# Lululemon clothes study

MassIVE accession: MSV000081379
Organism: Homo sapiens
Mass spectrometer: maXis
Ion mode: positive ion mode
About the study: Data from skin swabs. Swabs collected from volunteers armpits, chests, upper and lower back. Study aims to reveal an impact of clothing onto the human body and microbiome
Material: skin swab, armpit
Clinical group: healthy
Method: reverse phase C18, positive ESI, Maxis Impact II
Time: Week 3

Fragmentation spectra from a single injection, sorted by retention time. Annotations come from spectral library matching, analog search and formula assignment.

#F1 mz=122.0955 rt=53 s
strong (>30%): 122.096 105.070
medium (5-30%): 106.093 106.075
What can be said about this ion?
Composition C8H12N+; not identified further. (p = 1.00)

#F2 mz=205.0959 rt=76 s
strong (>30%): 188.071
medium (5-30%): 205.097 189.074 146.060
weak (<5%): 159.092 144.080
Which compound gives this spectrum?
Fragment formulas: 188.071 C11H10NO2+, 146.060 C9H8NO+. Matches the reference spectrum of Tryptophan. Formula C11H12N2O2, ion [M+H]+, structure NC(Cc1c[nH]c2ccccc12)C(=O)O. The isomer O=C(O)CNCc1c[nH]c2ccccc12 fits about as well. Compound class: Organoheterocyclic compounds / Indoles and derivatives.

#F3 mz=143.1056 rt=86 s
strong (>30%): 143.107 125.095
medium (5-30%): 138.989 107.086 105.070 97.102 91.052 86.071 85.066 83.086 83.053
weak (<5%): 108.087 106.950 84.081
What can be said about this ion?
Likely formula C8H14O2 ([M+H]+, ion C8H15O2+). (p = 0.76)

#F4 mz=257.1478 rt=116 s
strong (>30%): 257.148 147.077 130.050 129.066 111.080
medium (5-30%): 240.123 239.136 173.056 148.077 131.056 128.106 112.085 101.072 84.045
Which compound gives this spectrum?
Main product ions: 147.077 C5H11N2O3+, 130.050 C5H8NO3+, 129.066 C5H9N2O2+, 111.080 C7H11O+. Composition C12H21N2O4+; not identified further. Likely class: Carboxylic acids and derivatives. (p = 1.00)

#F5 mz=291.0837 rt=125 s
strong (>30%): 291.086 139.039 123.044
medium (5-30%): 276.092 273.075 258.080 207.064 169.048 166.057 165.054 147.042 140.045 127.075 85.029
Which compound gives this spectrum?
Fragment formulas: 207.064 C11H11O4+, 169.048 C8H9O4+, 165.054 C9H9O3+, 139.039 C7H7O3+, 123.044 C7H7O2+. Level 3: C15H14O6 | [M+H]+ | epicatechin or isomer | Oc1cc(O)c2c(c1)OC(c1ccc(O)c(O)c1)C(O)C2 Ambiguous: 3`,4,4`,5,7-Pentahydroxyflavan (Oc1cc(O)c2c(c1)OC(c1ccc(O)c(O)c1)CC2O) fits too. Belongs to Flavonoids.
